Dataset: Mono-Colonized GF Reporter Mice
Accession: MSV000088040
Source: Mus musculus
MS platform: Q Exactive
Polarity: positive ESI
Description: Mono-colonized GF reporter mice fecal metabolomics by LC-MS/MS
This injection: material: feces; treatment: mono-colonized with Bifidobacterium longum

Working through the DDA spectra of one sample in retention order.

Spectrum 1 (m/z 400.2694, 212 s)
medium [5 to 25%]: 74.0969 [C4H12N+] 81.0702 [C6H9+] 93.0702 [C7H9+] 95.0858 [C7H11+] 99.0443 [C5H7O2+] 109.0651 [C7H9O+] 111.0445 [C6H7O2+] 111.0809 [C7H11O+] 121.1017 [C9H13+] 135.1175 [C10H15+] 153.0914 [C9H13O2+] 169.0863 [C9H13O3+]
tall [over 25%]: 60.0814 [C3H10N+] 85.0285 [C4H5O2+] 97.0651 [C6H9O+] 123.0419 123.0806 [C8H11O+] 400.2696 [C21H38NO6+ precursor]
Identity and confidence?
Lipid: CAR 14:2;O2 (C21H37NO6, [M+H]+). The places of the oxygens and of any double bond are not determined.

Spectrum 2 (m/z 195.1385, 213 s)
medium [5 to 25%]: 85.0649 [C5H9O+] 93.0700 [C7H9+] 95.0856 [C7H11+] 107.0857 [C8H11+ loss of C4H8O2] 109.1014 [C8H13+ loss of C4H6O2] 111.0806 [C7H11O+ loss of C5H8O] 123.0808 [C8H11O+ loss of C4H8O] 139.0758 [C8H11O2+ loss of C4H8] 149.1328 [C11H17+ loss of CH2O2] 149.9616 159.1169 [C12H15+ loss of 2 H2O]
tall [over 25%]: 89.0598 119.0856 [C9H11+ loss of C3H8O2] 121.1015 [C9H13+ loss of C3H6O2] 135.1171 [C10H15+ loss of C2H4O2] 137.0965 [C9H13O+ loss of C3H6O] 177.1277 [C12H17O+ loss of H2O] 195.1383 [C12H19O2+ precursor]
What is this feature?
Composition C12H19O2+; not identified further.

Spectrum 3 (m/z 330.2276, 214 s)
medium [5 to 25%]: 81.0701 [C6H9+] 109.1014 [C8H13+] 111.0442 [C6H7O2+] 267.1596 [C15H23O4+ loss of C2H9NO]
tall [over 25%]: 74.0967 95.0856 [C7H11+] 97.0649 [C6H9O+] 99.0441 [C5H7O2+] 101.0599 [C5H9O2+] 109.0651 [C7H9O+] 111.0807 [C7H11O+] 113.0599 [C6H9O2+] 123.0808 [C8H11O+] 125.0964 [C8H13O+] 137.0965 [C9H13O+] 149.0965 [C10H13O+] 169.0863 [C9H13O3+] 253.1437 [C14H21O4+ loss of C3H11NO]
What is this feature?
Tentative composition C17H32NO5+.

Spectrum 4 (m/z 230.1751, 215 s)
short [up to 5%]: 85.0648 [C5H9O+] 97.0648 [C6H9O+] 107.0857 [C8H11+] 153.1278 [C10H17O+ loss of C2H7NO2] 155.1068 [C9H15O2+ loss of C3H9NO] 159.1168
medium [5 to 25%]: 109.1014 [C8H13+] 111.0807 [C7H11O+] 119.0858 [C9H11+] 135.1172 [C10H15+ loss of C2H9NO3] 149.1327 [C11H17+ loss of CH7NO3] 178.1309 196.1418 213.1489 [C12H21O3+ loss of NH3]
tall [over 25%]: 121.1014 [C9H13+] 137.0965 [C9H13O+ loss of C3H11NO2] 177.1277 [C12H17O+ loss of 2 H2O + NH3] 195.1385 [C12H19O2+ loss of H2O + NH3]
Best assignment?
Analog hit: 2-((1S)-1-Hydroxypentyl)-4-methoxy-2,3-dihydropyran-6-one | CCCCC(O)C1CC(OC)=CC(=O)O1 | [M+NH4]+ | delta -1.9793 | +CH2 -O. Likely C12H20O3, observed as [M+NH4]+. The formula is firmer than the structure.

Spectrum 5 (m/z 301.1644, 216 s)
medium [5 to 25%]: 95.0856 [C7H11+] 101.0598 [C5H9O2+] 109.1013 [C8H13+] 113.0598 [C6H9O2+] 115.0756 [C6H11O2+] 121.1014 [C9H13+] 125.0600 [C7H9O2+] 137.0964 [C9H13O+] 157.0859 [C8H13O3+] 165.0912 [C10H13O2+] 169.0862 [C9H13O3+] 209.1174 [C12H17O3+ loss of C3H8O3] 249.1485 267.1591
tall [over 25%]: 97.0649 [C6H9O+] 99.0441 [C5H7O2+] 109.0650 [C7H9O+] 123.0806 [C8H11O+]
Annotation?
Composition C15H25O6+; not identified further.

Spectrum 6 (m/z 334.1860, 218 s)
medium [5 to 25%]: 57.0340 [C3H5O+] 59.0496 [C3H7O+] 79.0544 [C6H7+] 81.0700 [C6H9+] 95.0856 [C7H11+] 99.0442 [C5H7O2+] 109.0650 [C7H9O+] 111.0442 [C6H7O2+] 111.0806 [C7H11O+] 115.0756 [C6H11O2+] 123.0806 [C8H11O+] 131.0706 [C6H11O3+] 149.0600 [C9H9O2+] 169.0861 [C9H13O3+]
tall [over 25%]: 69.0702 [C5H9+] 97.0649 [C6H9O+] 101.0598 [C5H9O2+] 113.0599 [C6H9O2+]
Identity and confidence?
Likely formula C15H24O7 ([M+NH4]+, ion C15H28NO7+).
Structure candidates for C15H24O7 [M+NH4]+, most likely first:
  CC1(C)OCC(C2OC(C)(C)OC2C2OC(C)(C)OC2=O)O1: 0.11
  other: 0.89

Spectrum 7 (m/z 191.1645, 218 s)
short [up to 5%]: 60.0530 110.0089
medium [5 to 25%]: 57.0704 [C4H9+] 119.0493 128.0195
tall [over 25%]: 59.0496 [C3H7O+]
Identity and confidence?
Likely formula C10H22O3 ([M+H]+, ion C10H23O3+). Likely class: Organooxygen compounds.
Structure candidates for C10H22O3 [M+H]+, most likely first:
  1-(1-butoxypropan-2-yloxy)propan-2-ol, CCCCOCC(C)OCC(C)O: 0.27
  2-(2-butoxypropoxy)propan-1-ol, CCCCOC(C)COC(C)CO: 0.05
  3-(3-butoxypropoxy)propan-1-ol, CCCCOCCCOCCCO (in silico): 0.03
  1-(2-butoxypropoxy)propan-2-ol, CCCCOC(C)COCC(C)O: 0.03
  other: 0.62

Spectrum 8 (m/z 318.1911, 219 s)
medium [5 to 25%]: 59.0496 [C3H7O+] 95.0856 [C7H11+] 109.0650 [C7H9O+] 109.1013 [C8H13+] 113.0599 [C6H9O2+] 121.1014 [C9H13+] 123.0807 [C8H11O+] 137.0964 [C9H13O+] 147.0807 [C10H11O+] 155.1068 [C9H15O2+] 165.0912 [C10H13O2+] 169.0861 [C9H13O3+] 301.1649 [C15H25O6+ loss of NH3]
tall [over 25%]: 97.0649 [C6H9O+] 99.0441 [C5H7O2+] 101.0598 [C5H9O2+] 115.0755 [C6H11O2+] 157.0860 [C8H13O3+]
What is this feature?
Composition C15H28NO6+; not identified further.

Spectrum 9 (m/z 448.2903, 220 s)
medium [5 to 25%]: 57.0340 [C3H5O+] 59.0496 [C3H7O+] 69.0702 [C5H9+] 74.0968 93.0699 [C7H9+] 95.0491 [C6H7O+] 99.0806 [C6H11O+] 137.0965 [C9H13O+] 169.0861 [C9H13O3+]
tall [over 25%]: 95.0857 [C7H11+] 97.0649 [C6H9O+] 99.0441 [C5H7O2+] 101.0598 [C5H9O2+] 109.0650 [C7H9O+] 111.0807 [C7H11O+] 113.0598 [C6H9O2+] 115.0756 [C6H11O2+] 123.0806 [C8H11O+]
What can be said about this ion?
Composition C22H42NO8+; not identified further.

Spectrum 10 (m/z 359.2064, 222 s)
medium [5 to 25%]: 74.0967 109.1014 [C8H13+] 111.0806 [C7H11O+] 113.0599 [C6H9O2+] 121.1013 [C9H13+] 141.0913 [C8H13O2+] 169.0860 [C9H13O3+] 177.0886 199.0972 [C10H15O4+]
tall [over 25%]: 95.0856 [C7H11+] 97.0649 [C6H9O+] 99.0441 [C5H7O2+] 101.0598 [C5H9O2+] 109.0650 [C7H9O+] 115.0756 [C6H11O2+] 123.0806 [C8H11O+] 137.0965 [C9H13O+] 157.0861 [C8H13O3+]
What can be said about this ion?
Composition C18H31O7+; not identified further.

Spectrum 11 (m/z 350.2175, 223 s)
medium [5 to 25%]: 67.0546 [C5H7+] 71.0495 [C4H7O+] 85.0649 [C5H9O+] 99.0805 [C6H11O+] 115.0756 [C6H11O2+] 121.1014 [C9H13+] 271.0600
tall [over 25%]: 55.0547 [C4H7+] 57.0340 [C3H5O+] 59.0496 [C3H7O+] 73.0651 [C4H9O+] 95.0856 [C7H11+] 97.0648 [C6H9O+] 99.0441 [C5H7O2+] 101.0598 [C5H9O2+] 111.0806 [C7H11O+] 113.0598 [C6H9O2+] 123.0807 [C8H11O+]
Identity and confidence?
Likely formula C16H28O7 ([M+NH4]+, ion C16H32NO7+).

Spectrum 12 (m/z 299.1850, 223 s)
tall [over 25%]: 95.0856 [C7H11+] 97.0649 [C6H9O+] 107.0857 [C8H11+] 109.0650 [C7H9O+] 109.1013 [C8H13+] 111.0442 [C6H7O2+] 113.0598 [C6H9O2+] 121.1014 [C9H13+] 123.0807 [C8H11O+] 125.0963 [C8H13O+] 135.0805 [C9H11O+] 137.0965 [C9H13O+] 155.1069 [C9H15O2+] 193.1590 [C13H21O+] 235.1690 [C15H23O2+ loss of CH2O2 + H2O] 245.1538 [C16H21O2+ loss of 3 H2O] 253.1805 [C15H25O3+ loss of CH2O2] 281.1750 [C16H25O4+ loss of H2O]
Annotation?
Composition C16H27O5+; not identified further.

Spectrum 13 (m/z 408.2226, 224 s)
medium [5 to 25%]: 67.0547 [C5H7+] 71.0496 [C4H7O+] 73.0653 [C4H9O+] 85.0285 [C4H5O2+] 111.0444 [C6H7O2+]
tall [over 25%]: 55.0548 [C4H7+] 57.0340 [C3H5O+] 59.0496 [C3H7O+] 95.0856 [C7H11+] 97.0649 [C6H9O+] 99.0441 [C5H7O2+] 101.0598 [C5H9O2+] 109.0649 [C7H9O+] 111.0806 [C7H11O+] 113.0599 [C6H9O2+] 115.0755 [C6H11O2+] 123.0807 [C8H11O+] 131.0706 [C6H11O3+]
What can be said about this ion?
Likely formula C18H30O9 ([M+NH4]+, ion C18H34NO9+).

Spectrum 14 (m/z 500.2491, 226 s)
short [up to 5%]: 123.0418 123.0806 177.0914 217.0858 [C13H13O3+] 247.0964 261.1848 [C17H25O2+]
medium [5 to 25%]: 85.0284 [C4H5O2+] 141.0185 [C6H5O4+] 152.0788 163.0753 [C10H11O2+] 175.0756 [C11H11O2+] 203.1071 [C13H15O2+] 271.1694 [C18H23O2+] 290.1832 307.1906 [C18H27O4+]
tall [over 25%]: 151.0755 [C9H11O2+] 191.1069 [C12H15O2+] 289.1799 [C18H25O3+]
Best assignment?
Likely formula C24H34O10 ([M+NH4]+, ion C24H38NO10+).

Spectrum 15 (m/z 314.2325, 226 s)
short [up to 5%]: 137.0965 [C9H13O+] 263.1643
medium [5 to 25%]: 60.0813 [C3H10N+] 74.0968 [C4H12N+] 97.0649 [C6H9O+] 107.0857 [C8H11+] 109.1013 [C8H13+] 111.0806 [C7H11O+] 113.0600 [C6H9O2+] 123.0807 [C8H11O+] 135.1172 [C10H15+] 245.1541 253.1796 [C15H25O3+ loss of C2H7NO] 255.1591 [C14H23O4+ loss of C3H9N] 281.1748 299.1859
tall [over 25%]: 85.0285 [C4H5O2+] 314.2326 [C17H32NO4+ precursor]
Best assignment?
CAR 10:1, C17H31NO4, [M+H]+; acylcarnitine by its class-specific fragments.

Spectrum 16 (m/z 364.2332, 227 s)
medium [5 to 25%]: 55.0547 [C4H7+] 57.0340 [C3H5O+] 59.0496 [C3H7O+] 67.0546 [C5H7+] 69.0702 [C5H9+] 71.0494 [C4H7O+] 93.0699 [C7H9+] 99.0806 [C6H11O+] 109.1013 [C8H13+] 115.0755 [C6H11O2+] 121.1015 [C9H13+]
tall [over 25%]: 95.0856 [C7H11+] 97.0649 [C6H9O+] 99.0441 [C5H7O2+] 101.0598 [C5H9O2+] 111.0806 [C7H11O+] 113.0598 [C6H9O2+] 123.0806 [C8H11O+]
What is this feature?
Likely formula C17H30O7 ([M+NH4]+, ion C17H34NO7+).

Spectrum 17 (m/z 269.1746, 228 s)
medium [5 to 25%]: 81.0701 [C6H9+] 83.0858 [C6H11+] 109.0651 [C7H9O+] 223.1695 [C14H23O2+ loss of CH2O2] 251.1646 [C15H23O3+ loss of H2O]
tall [over 25%]: 95.0858 [C7H11+] 97.0650 [C6H9O+] 107.0856 [C8H11+] 109.1013 [C8H13+] 111.0445 [C6H7O2+] 111.0807 [C7H11O+] 113.0598 [C6H9O2+] 121.1014 [C9H13+] 123.0806 [C8H11O+] 123.1170 [C9H15+] 125.0965 [C8H13O+] 137.0964 [C9H13O+] 147.1171 [C11H15+]
Which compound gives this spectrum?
Composition C15H25O4+; not identified further.

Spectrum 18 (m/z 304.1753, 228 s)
medium [5 to 25%]: 55.0547 [C4H7+] 67.0546 [C5H7+] 71.0494 [C4H7O+] 81.0700 [C6H9+] 93.0699 [C7H9+] 109.0650 [C7H9O+] 109.1015 [C8H13+]
tall [over 25%]: 57.0340 [C3H5O+] 85.0649 [C5H9O+] 90.9767 95.0856 [C7H11+] 97.0649 [C6H9O+] 99.0441 [C5H7O2+] 111.0806 [C7H11O+] 113.0598 [C6H9O2+] 123.0807 [C8H11O+] 123.1170 [C9H15+] 151.1118 [C10H15O+]
Identity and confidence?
Likely formula C14H22O6 ([M+NH4]+, ion C14H26NO6+).

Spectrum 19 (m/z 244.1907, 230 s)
short [up to 5%]: 69.0702 [C5H9+] 109.1014 [C8H13+] 123.1171 [C9H15+] 179.1435 [C12H19O+ loss of CH7NO2] 181.1590 [C12H21O+ loss of CH5NO2]
medium [5 to 25%]: 81.0700 [C6H9+] 83.0857 [C6H11+] 95.0856 [C7H11+] 97.1013 [C7H13+] 107.0856 [C8H11+] 121.1014 [C9H13+] 163.1481 [C12H19+ loss of CH7NO3] 173.1327 [C13H17+ loss of H9NO3] 198.1862 [C12H24NO+ loss of CH2O2] 208.1699 [C13H22NO+ loss of 2 H2O] 227.1837
tall [over 25%]: 180.1749 [C12H22N+ loss of CH2O2 + H2O] 226.1802 [C13H24NO2+ loss of H2O]
Which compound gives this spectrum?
Likely formula C13H25NO3 ([M+H]+, ion C13H26NO3+).
Structure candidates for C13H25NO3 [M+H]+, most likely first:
  13-amino-13-oxotridecanoic acid, NC(=O)CCCCCCCCCCCC(=O)O (in silico): 0.21
  other: 0.79

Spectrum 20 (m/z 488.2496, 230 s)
short [up to 5%]: 139.0759 [C8H11O2+] 313.3246
medium [5 to 25%]: 74.0967 95.0856 [C7H11+] 97.0649 [C6H9O+] 99.0442 [C5H7O2+] 116.0707 121.1013 [C9H13+] 123.0807 [C8H11O+] 147.0442 [C9H7O2+] 149.0595 [C9H9O2+] 163.0753 [C10H11O2+] 169.0857 [C9H13O3+] 278.1833 296.1939
tall [over 25%]: 123.0443 [C7H7O2+] 277.1798 [C17H25O3+] 295.1902 [C17H27O4+]
Best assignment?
Likely formula C23H34O10 ([M+NH4]+, ion C23H38NO10+).

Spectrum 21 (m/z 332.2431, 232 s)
medium [5 to 25%]: 55.0547 [C4H7+] 85.0649 [C5H9O+] 99.0441 [C5H7O2+] 109.0650 [C7H9O+] 115.0756 [C6H11O2+] 123.0806 [C8H11O+] 127.0756 [C7H11O2+]
tall [over 25%]: 81.0701 [C6H9+] 95.0856 [C7H11+] 97.0648 [C6H9O+] 99.0805 [C6H11O+] 101.0598 [C5H9O2+] 109.1014 [C8H13+] 111.0806 [C7H11O+] 113.0599 [C6H9O2+] 121.1013 [C9H13+] 123.1171 [C9H15+] 151.1119 [C10H15O+]
Identity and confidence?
Composition C17H34NO5+; not identified further. This ion alone may not settle the call.

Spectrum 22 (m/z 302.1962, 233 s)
medium [5 to 25%]: 59.0496 [C3H7O+] 95.0856 [C7H11+] 99.0805 [C6H11O+] 101.0598 [C5H9O2+] 107.0857 [C8H11+] 109.0650 [C7H9O+] 115.0756 [C6H11O2+] 123.0806 [C8H11O+] 123.1171 [C9H15+] 125.0963 [C8H13O+] 127.0756 [C7H11O2+] 151.1119 [C10H15O+] 157.0860 [C8H13O3+] 167.1069 [C10H15O2+] 169.1224 [C10H17O2+]
tall [over 25%]: 97.0649 [C6H9O+] 99.0441 [C5H7O2+] 113.0598 [C6H9O2+]
What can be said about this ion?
Composition C15H28NO5+; not identified further.

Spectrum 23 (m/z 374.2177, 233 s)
medium [5 to 25%]: 81.0701 [C6H9+] 111.0441 [C6H7O2+] 157.0861 [C8H13O3+] 165.0914 [C10H13O2+] 169.0860 [C9H13O3+]
tall [over 25%]: 85.0285 [C4H5O2+] 95.0856 [C7H11+] 97.0649 [C6H9O+] 99.0442 [C5H7O2+] 101.0598 [C5H9O2+] 109.0649 [C7H9O+] 109.1013 [C8H13+] 111.0805 [C7H11O+] 113.0598 [C6H9O2+] 115.0755 [C6H11O2+] 121.1014 [C9H13+] 123.0807 [C8H11O+] 137.0964 [C9H13O+]
Which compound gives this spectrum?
Composition C18H32NO7+; not identified further.

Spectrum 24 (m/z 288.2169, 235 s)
medium [5 to 25%]: 95.0856 [C7H11+] 107.0856 [C8H11+] 111.0807 [C7H11O+] 119.0857 [C9H11+] 125.1327 [C9H17+] 165.1640 [C12H21+] 207.1746 [C14H23O+ loss of CH7NO3] 225.1850 [C14H25O2+ loss of CH5NO2]
tall [over 25%]: 90.9767 97.0649 [C6H9O+] 109.1013 [C8H13+] 115.0756 [C6H11O2+] 149.1327 [C11H17+] 189.1642 [C14H21+ loss of CH9NO4] 217.1587 [C15H21O+ loss of H9NO3] 235.1693 [C15H23O2+ loss of 2 H2O + NH3] 253.1798 [C15H25O3+ loss of H2O + NH3] 271.1903 [C15H27O4+ loss of NH3]
Annotation?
Composition C15H30NO4+; not identified further.

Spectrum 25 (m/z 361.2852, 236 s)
medium [5 to 25%]: 95.0856 [C7H11+] 101.0599 [C5H9O2+] 109.1014 [C8H13+] 147.0807 [C10H11O+] 151.0757 [C9H11O2+] 163.0757 [C10H11O2+] 175.0759 [C11H11O2+] 245.1904 [C17H25O+]
tall [over 25%]: 67.0546 [C5H7+] 72.0811 [C4H10N+] 81.0701 [C6H9+] 90.9767 97.0649 [C6H9O+] 99.0442 [C5H7O2+] 113.0599 [C6H9O2+] 123.0807 [C8H11O+] 344.2586 [C22H34NO2+ loss of NH3] 361.2850 [C22H37N2O2+ precursor]
Which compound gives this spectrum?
Likely formula C22H36N2O2 ([M+H]+, ion C22H37N2O2+).

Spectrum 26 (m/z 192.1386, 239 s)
short [up to 5%]: 100.0243 109.0649 [C7H9O+ loss of C5H9N] 110.0088 130.0171 133.1013 [C10H13+ loss of C2H5NO] 135.0806 [C9H11O+ loss of C3H7N] 146.0299 149.0599 175.1123 [C12H15O+ loss of NH3]
medium [5 to 25%]: 59.0496 [C3H7O+] 100.0757 [C5H10NO+ loss of C7H8] 120.0527 129.0202 135.0443 135.1172 [C10H15+ loss of C2H3NO]
tall [over 25%]: 119.0494 [C8H7O+ loss of C4H11N] 128.0195 192.1386 [C12H18NO+ precursor]
Which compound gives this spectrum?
Composition C12H18NO+; not identified further. Likely class: Benzene and substituted derivatives.

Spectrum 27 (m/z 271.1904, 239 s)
medium [5 to 25%]: 69.0702 [C5H9+] 83.0857 [C6H11+] 90.9766 97.0649 [C6H9O+] 107.0857 [C8H11+] 113.0599 [C6H9O2+] 119.0857 [C9H11+] 121.1013 [C9H13+] 135.0808 [C9H11O+] 175.1481 [C13H19+ loss of C2H8O4] 189.1643 [C14H21+ loss of CH6O4] 235.1691 [C15H23O2+ loss of 2 H2O] 253.1796 [C15H25O3+ loss of H2O]
tall [over 25%]: 95.0856 [C7H11+] 109.1013 [C8H13+] 115.0756 [C6H11O2+] 149.1326 [C11H17+] 217.1586 [C15H21O+ loss of 3 H2O]
What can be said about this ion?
Composition C15H27O4+; not identified further.

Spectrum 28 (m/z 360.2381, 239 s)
tall [over 25%]: 72.0811 81.0700 [C6H9+] 95.0856 [C7H11+] 97.0648 [C6H9O+] 99.0441 [C5H7O2+] 99.0806 [C6H11O+] 101.0600 [C5H9O2+] 109.0650 [C7H9O+] 109.1012 [C8H13+] 111.0443 [C6H7O2+] 111.0808 [C7H11O+] 113.0599 [C6H9O2+] 115.0756 [C6H11O2+] 121.1015 [C9H13+] 123.0807 [C8H11O+] 127.0757 [C7H11O2+] 137.0964 [C9H13O+] 157.0862 [C8H13O3+]
Best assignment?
Composition C18H34NO6+; not identified further.

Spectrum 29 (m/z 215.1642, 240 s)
medium [5 to 25%]: 57.0340 [C3H5O+] 67.0546 [C5H7+] 69.0702 [C5H9+] 72.0811 73.0651 [C4H9O+] 81.0700 [C6H9+] 83.0858 [C6H11+] 97.0648 [C6H9O+] 100.1121 111.1170 [C8H15+] 121.1015 [C9H13+ loss of C3H10O3] 152.1517
tall [over 25%]: 80.9480 90.9767 95.0856 [C7H11+] 109.1014 [C8H13+] 123.0806 151.1483 [C11H19+ loss of CH2O2 + H2O]
Annotation?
Likely formula C12H22O3 ([M+H]+, ion C12H23O3+).
